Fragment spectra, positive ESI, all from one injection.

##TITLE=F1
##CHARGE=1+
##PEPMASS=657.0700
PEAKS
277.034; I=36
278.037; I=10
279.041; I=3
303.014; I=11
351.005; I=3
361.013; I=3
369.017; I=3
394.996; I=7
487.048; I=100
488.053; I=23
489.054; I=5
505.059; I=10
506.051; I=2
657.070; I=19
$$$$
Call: Ion C27H22NaO18+, likely [M+Na]+ of C27H22O18; structure open. It comes off at 2.6 min.
Peak formulas, by exact mass: m/z 277.034 C13H9O7+; m/z 657.070 precursor
Structure candidates for C27H22O18 [M+Na]+, most likely first: Corilagin, O=C(OC1OC2COC(=O)c3cc(O)c(O)c(O)c3-c3c(cc(O)c(O)c3O)C(=O)OC(C2O)C1O)c1cc(O)c(O)c(O)c1 0.11; O=C(OC(C(=O)CO)C1OC(=O)c2cc(O)c(O)c(O)c2-c2c(cc(O)c(O)c2O)C(=O)OCC1O)c1cc(O)c(O)c(O)c1 0.08; sanguiin h4, O=C(OC1OC(CO)C(O)C2OC(=O)c3cc(O)c(O)c(O)c3-c3c(cc(O)c(O)c3O)C(=O)OC12)c1cc(O)c(O)c(O)c1 0.06; Strictinin, O=C(OC1OC2COC(=O)c3cc(O)c(O)c(O)c3-c3c(cc(O)c(O)c3O)C(=O)OC2C(O)C1O)c1cc(O)c(O)c(O)c1 0.04; Phyllanemblinin B, O=C(OC1OC(CO)C2OC(=O)c3cc(O)c(O)c(O)c3-c3c(cc(O)c(O)c3O)C(=O)OC1C2O)c1cc(O)c(O)c(O)c1 0.04; none of these 0.67

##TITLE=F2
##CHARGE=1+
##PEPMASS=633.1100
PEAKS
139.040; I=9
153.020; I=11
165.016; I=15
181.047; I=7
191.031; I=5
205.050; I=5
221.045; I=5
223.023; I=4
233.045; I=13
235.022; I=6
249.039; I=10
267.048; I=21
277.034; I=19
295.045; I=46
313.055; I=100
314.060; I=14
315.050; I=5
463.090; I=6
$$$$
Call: Ion C28H25O17+, likely [M+H]+ of C28H24O17; structure open. It comes off at 1.9 min.
Peak formulas, by exact mass: m/z 223.023 C10H7O6+; m/z 235.022 C11H7O6+; m/z 249.039 C12H9O6+; m/z 267.048 C12H11O7+; m/z 277.034 C13H9O7+; m/z 295.045 C13H11O8+; m/z 313.055 C13H13O9+; m/z 315.050 C16H11O7+
Structure candidates for C28H24O17 [M+H]+, most likely first: O=C(OC1Cc2c(O)cc3c(c2OC1c1cc(O)c(O)c(O)c1)C1(O)C(=O)OC(C(O)CO)C1(O)O3)c1cc(O)c(O)c(O)c1 0.37; O=C1OC(C(O)COc2c(O)cc(O)c3c2OC(c2cc(O)c(O)c(O)c2)C(OC(=O)c2cc(O)c(O)c(O)c2)C3)C(O)=C1O 0.03; none of these 0.60

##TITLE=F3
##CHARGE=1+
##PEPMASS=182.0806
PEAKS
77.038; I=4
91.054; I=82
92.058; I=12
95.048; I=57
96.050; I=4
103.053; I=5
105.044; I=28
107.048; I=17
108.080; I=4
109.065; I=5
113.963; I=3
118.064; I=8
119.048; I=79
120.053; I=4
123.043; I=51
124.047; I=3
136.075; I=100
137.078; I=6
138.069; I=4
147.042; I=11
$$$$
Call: Putatively Tyrosine (C9H11NO3, [M+H]+): NC(Cc1ccc(O)cc1)C(=O)O. It comes off at 0.4 min.
Peak formulas, by exact mass: m/z 77.038 C6H5+ phenyl; m/z 91.054 C7H7+ benzyl/tropylium; m/z 95.048 C6H7O+ (*c1ccc(O)cc1); m/z 103.053 C8H7+; m/z 107.048 C7H7O+ hydroxybenzyl; m/z 109.065 C7H9O+ (*Cc1ccc(O)cc1); m/z 118.064 C8H8N+; m/z 119.048 C8H7O+; m/z 123.043 C7H7O2+; m/z 136.075 C8H10NO+ tyrosine immonium; m/z 147.042 C9H7O2+

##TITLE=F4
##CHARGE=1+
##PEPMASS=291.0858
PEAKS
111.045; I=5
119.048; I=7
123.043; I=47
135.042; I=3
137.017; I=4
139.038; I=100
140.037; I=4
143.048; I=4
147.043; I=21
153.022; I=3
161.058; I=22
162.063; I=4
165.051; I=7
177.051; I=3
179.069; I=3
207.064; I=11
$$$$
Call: Putatively epicatechin (C15H14O6, [M+H]+): Oc1cc(O)c2c(c1)OC(c1ccc(O)c(O)c1)C(O)C2 Ambiguous: 3`,4,4`,5,7-Pentahydroxyflavan (Oc1cc(O)c2c(c1)OC(c1ccc(O)c(O)c1)CC2O) fits too. It comes off at 1.7 min.
Peak formulas, by exact mass: m/z 119.048 C8H7O+; m/z 123.043 C7H7O2+; m/z 139.038 C7H7O3+; m/z 143.048 C10H7O+; m/z 147.043 C9H7O2+; m/z 161.058 C10H9O2+; m/z 179.069 C10H11O3+; m/z 207.064 C11H11O4+

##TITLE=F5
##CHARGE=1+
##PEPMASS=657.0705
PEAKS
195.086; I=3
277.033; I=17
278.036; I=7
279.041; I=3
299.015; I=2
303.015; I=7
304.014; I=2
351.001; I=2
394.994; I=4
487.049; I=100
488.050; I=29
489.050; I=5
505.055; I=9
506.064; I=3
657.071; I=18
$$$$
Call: Ion C27H22NaO18+, likely [M+Na]+ of C27H22O18; structure open. Class: Tannins. It comes off at 2.6 min.
Peak formulas, by exact mass: m/z 277.033 C13H9O7+; m/z 487.049 C22H15O13+; m/z 489.050 C18H17O16+; m/z 657.071 precursor
Structure candidates for C27H22O18 [M+Na]+, most likely first: Corilagin, O=C(OC1OC2COC(=O)c3cc(O)c(O)c(O)c3-c3c(cc(O)c(O)c3O)C(=O)OC(C2O)C1O)c1cc(O)c(O)c(O)c1 0.11; O=C(OC(C(=O)CO)C1OC(=O)c2cc(O)c(O)c(O)c2-c2c(cc(O)c(O)c2O)C(=O)OCC1O)c1cc(O)c(O)c(O)c1 0.08; sanguiin h4, O=C(OC1OC(CO)C(O)C2OC(=O)c3cc(O)c(O)c(O)c3-c3c(cc(O)c(O)c3O)C(=O)OC12)c1cc(O)c(O)c(O)c1 0.06; Strictinin, O=C(OC1OC2COC(=O)c3cc(O)c(O)c(O)c3-c3c(cc(O)c(O)c3O)C(=O)OC2C(O)C1O)c1cc(O)c(O)c(O)c1 0.04; Phyllanemblinin B, O=C(OC1OC(CO)C2OC(=O)c3cc(O)c(O)c(O)c3-c3c(cc(O)c(O)c3O)C(=O)OC1C2O)c1cc(O)c(O)c(O)c1 0.04; none of these 0.67

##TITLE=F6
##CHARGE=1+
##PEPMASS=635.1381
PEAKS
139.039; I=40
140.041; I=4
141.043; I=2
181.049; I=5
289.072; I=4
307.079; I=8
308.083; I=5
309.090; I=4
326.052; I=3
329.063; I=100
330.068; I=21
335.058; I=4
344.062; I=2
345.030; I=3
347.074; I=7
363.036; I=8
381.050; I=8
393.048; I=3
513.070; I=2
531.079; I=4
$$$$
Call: The ion is C30H28NaO14+. Class: Flavonoids. It comes off at 1.6 min.
Peak formulas, by exact mass: m/z 139.039 C7H7O3+; m/z 181.049 C9H9O4+; m/z 307.079 C15H15O7+

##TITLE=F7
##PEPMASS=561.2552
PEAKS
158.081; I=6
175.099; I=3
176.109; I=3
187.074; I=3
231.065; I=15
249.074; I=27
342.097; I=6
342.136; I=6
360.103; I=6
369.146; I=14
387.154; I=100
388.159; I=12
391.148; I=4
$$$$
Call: Unknown. It comes off at 0.3 min.

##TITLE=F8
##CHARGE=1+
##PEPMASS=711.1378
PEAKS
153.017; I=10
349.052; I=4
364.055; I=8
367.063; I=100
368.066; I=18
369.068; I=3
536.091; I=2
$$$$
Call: The ion is C28H32NaO20+. Class: Organooxygen compounds. It comes off at 0.5 min.
Peak formulas, by exact mass: m/z 153.017 C7H5O4+

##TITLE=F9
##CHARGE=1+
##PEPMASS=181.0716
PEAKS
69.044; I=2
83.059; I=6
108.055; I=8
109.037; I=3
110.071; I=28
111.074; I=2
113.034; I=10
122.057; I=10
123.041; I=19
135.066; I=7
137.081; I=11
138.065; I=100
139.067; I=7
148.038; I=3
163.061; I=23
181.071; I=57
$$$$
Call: [M+H]+, C7H8N4O2, Cn1cnc2c1c(=O)[nH]c(=O)n2C, Theobromine [level 2]. Compound class: Organoheterocyclic compounds / Imidazopyrimidines. It comes off at 0.7 min.
Peak formulas, by exact mass: m/z 108.055 C5H6N3+; m/z 110.071 C5H8N3+; m/z 113.034 C4H5N2O2+; m/z 135.066 C6H7N4+; m/z 137.081 C6H9N4+; m/z 138.065 C6H8N3O+; m/z 163.061 C7H7N4O+; m/z 181.071 precursor

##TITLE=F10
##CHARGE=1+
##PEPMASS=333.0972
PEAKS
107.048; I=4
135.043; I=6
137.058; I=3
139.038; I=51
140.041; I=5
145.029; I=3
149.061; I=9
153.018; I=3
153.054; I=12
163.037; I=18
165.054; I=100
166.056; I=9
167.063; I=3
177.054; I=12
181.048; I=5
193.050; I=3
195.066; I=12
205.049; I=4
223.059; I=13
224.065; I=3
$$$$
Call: Ion C17H17O7+, likely [M+H]+ of C17H16O7; structure open. It comes off at 2.0 min.
Peak formulas, by exact mass: m/z 107.048 C7H7O+; m/z 135.043 C8H7O2+; m/z 139.038 C7H7O3+; m/z 153.054 C8H9O3+; m/z 165.054 C9H9O3+; m/z 177.054 C10H9O3+; m/z 181.048 C9H9O4+; m/z 205.049 C11H9O4+; m/z 223.059 C11H11O5+

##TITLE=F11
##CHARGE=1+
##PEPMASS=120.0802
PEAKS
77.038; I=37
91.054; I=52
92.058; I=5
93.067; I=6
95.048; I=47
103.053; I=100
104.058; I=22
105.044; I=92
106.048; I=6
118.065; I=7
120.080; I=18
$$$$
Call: The ion is C8H10N+. Possibly formed in the source. It comes off at 0.6 min.
Peak formulas, by exact mass: m/z 77.038 C6H5+; m/z 91.054 C7H7+; m/z 103.053 C8H7+; m/z 120.080 precursor

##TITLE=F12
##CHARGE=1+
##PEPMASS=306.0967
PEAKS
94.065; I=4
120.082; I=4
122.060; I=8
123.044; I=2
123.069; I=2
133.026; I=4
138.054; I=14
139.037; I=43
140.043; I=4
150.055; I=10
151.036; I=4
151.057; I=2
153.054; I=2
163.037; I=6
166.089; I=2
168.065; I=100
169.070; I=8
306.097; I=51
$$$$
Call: Ion C15H16NO6+, likely [M+H]+ of C15H15NO6; structure open. It comes off at 0.5 min.
Peak formulas, by exact mass: m/z 94.065 C6H8N+; m/z 122.060 C7H8NO+; m/z 138.054 C7H8NO2+; m/z 139.037 C7H7O3+; m/z 150.055 C8H8NO2+; m/z 168.065 C8H10NO3+; m/z 306.097 precursor
Structure candidates for C15H15NO6 [M+H]+, most likely first: Nc1c(O)cc(C2Oc3cc(O)cc(O)c3CC2O)cc1O 0.15; Nc1cc(C2Oc3cc(O)cc(O)c3CC2O)cc(O)c1O (in silico) 0.04; none of these 0.81

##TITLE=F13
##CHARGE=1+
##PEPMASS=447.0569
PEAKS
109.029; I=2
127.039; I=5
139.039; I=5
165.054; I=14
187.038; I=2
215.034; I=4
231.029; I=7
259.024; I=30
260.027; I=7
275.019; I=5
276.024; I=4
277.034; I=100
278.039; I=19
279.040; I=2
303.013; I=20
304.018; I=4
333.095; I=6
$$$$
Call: The ion is C20H15O12+. Class: Tannins. It comes off at 2.6 min.
Peak formulas, by exact mass: m/z 127.039 C6H7O3+; m/z 139.039 C7H7O3+; m/z 165.054 C9H9O3+; m/z 259.024 C13H7O6+; m/z 277.034 C13H9O7+

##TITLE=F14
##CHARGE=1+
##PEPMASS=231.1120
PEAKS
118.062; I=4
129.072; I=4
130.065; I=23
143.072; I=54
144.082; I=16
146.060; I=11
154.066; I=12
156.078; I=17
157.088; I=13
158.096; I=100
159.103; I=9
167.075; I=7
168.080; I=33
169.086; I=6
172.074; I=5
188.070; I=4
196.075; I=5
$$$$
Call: [M+H]+ of Tetrahydroharman-3-carboxylic acid (C13H14N2O2); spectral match. c1ccc2[nH]c3c(c2c1)CC(C(=O)O)NC3C. Belongs to Harmala alkaloids. It comes off at 1.9 min.
Peak formulas, by exact mass: m/z 130.065 C9H8N+ indolylmethyl (quinolinium); m/z 143.072 C10H9N+•; m/z 146.060 C9H8NO+; m/z 157.088 C11H11N+•; m/z 158.096 C11H12N+; m/z 168.080 C12H10N+; m/z 188.070 C11H10NO2+; m/z 196.075 C13H10NO+

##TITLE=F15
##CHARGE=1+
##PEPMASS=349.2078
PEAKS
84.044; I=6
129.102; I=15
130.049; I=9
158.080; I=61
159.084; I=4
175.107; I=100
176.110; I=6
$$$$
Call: The ion is C14H29N4O6+. Class: Carboxylic acids and derivatives. It comes off at 0.3 min.
Peak formulas, by exact mass: m/z 84.044 C4H6NO+; m/z 129.102 C6H13N2O+; m/z 130.049 C5H8NO3+; m/z 158.080 C7H12NO3+; m/z 175.107 C7H15N2O3+

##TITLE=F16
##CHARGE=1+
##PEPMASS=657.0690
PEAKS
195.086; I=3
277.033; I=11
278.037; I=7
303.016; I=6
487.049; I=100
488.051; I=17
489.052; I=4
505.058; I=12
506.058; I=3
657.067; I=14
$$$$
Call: Ion C27H22NaO18+, likely [M+Na]+ of C27H22O18; structure open. Class: Tannins. It comes off at 2.6 min.
Peak formulas, by exact mass: m/z 277.033 C13H9O7+; m/z 657.067 precursor
Structure candidates for C27H22O18 [M+Na]+, most likely first: Corilagin, O=C(OC1OC2COC(=O)c3cc(O)c(O)c(O)c3-c3c(cc(O)c(O)c3O)C(=O)OC(C2O)C1O)c1cc(O)c(O)c(O)c1 0.11; O=C(OC(C(=O)CO)C1OC(=O)c2cc(O)c(O)c(O)c2-c2c(cc(O)c(O)c2O)C(=O)OCC1O)c1cc(O)c(O)c(O)c1 0.08; sanguiin h4, O=C(OC1OC(CO)C(O)C2OC(=O)c3cc(O)c(O)c(O)c3-c3c(cc(O)c(O)c3O)C(=O)OC12)c1cc(O)c(O)c(O)c1 0.06; Strictinin, O=C(OC1OC2COC(=O)c3cc(O)c(O)c(O)c3-c3c(cc(O)c(O)c3O)C(=O)OC2C(O)C1O)c1cc(O)c(O)c(O)c1 0.04; Phyllanemblinin B, O=C(OC1OC(CO)C2OC(=O)c3cc(O)c(O)c(O)c3-c3c(cc(O)c(O)c3O)C(=O)OC1C2O)c1cc(O)c(O)c(O)c1 0.04; none of these 0.67

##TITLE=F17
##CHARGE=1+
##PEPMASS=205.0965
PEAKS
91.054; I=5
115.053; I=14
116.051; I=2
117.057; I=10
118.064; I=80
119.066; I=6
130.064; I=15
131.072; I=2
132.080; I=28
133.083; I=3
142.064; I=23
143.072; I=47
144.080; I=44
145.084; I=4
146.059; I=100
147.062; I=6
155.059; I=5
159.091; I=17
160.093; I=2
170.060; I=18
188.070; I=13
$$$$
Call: Putatively Tryptophan (C11H12N2O2, [M+H]+): NC(Cc1c[nH]c2ccccc12)C(=O)O. Compound class: Organoheterocyclic compounds > Indoles and derivatives. It comes off at 0.9 min.
Peak formulas, by exact mass: m/z 91.054 C7H7+; m/z 115.053 C9H7+; m/z 118.064 C8H8N+ (*c1c[nH]c2ccccc12); m/z 130.064 C9H8N+ indolylmethyl (quinolinium); m/z 132.080 C9H10N+ (*Cc1c[nH]c2ccccc12); m/z 142.064 C10H8N+; m/z 143.072 C10H9N+•; m/z 144.080 C10H10N+; m/z 146.059 C9H8NO+; m/z 159.091 C10H11N2+ tryptophan immonium; m/z 170.060 C11H8NO+; m/z 188.070 C11H10NO2+

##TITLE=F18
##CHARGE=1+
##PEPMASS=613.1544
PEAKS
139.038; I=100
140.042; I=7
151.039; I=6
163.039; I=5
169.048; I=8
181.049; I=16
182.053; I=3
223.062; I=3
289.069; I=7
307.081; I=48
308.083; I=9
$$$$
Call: The ion is C30H29O14+. Class: Flavonoids. It comes off at 1.6 min.
Peak formulas, by exact mass: m/z 139.038 C7H7O3+; m/z 151.039 C8H7O3+; m/z 163.039 C9H7O3+; m/z 169.048 C8H9O4+; m/z 181.049 C9H9O4+; m/z 289.069 C15H13O6+; m/z 307.081 C15H15O7+
Structure candidates for C15H14O7 [2M+H]+, most likely first: Epigallocatechin, Oc1cc(O)c2c(c1)OC(c1cc(O)c(O)c(O)c1)C(O)C2 0.30; none of these 0.70

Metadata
Source given for the study: food fermentation metagenome
MS platform: maXis
Sample: method: C18 RP-UHPLC, positive mode, maXis Impact; material: White tea; food item: Rose Peony; extract: ethanol
Study: GFOP - Food - Plate6 chocolate tea egg
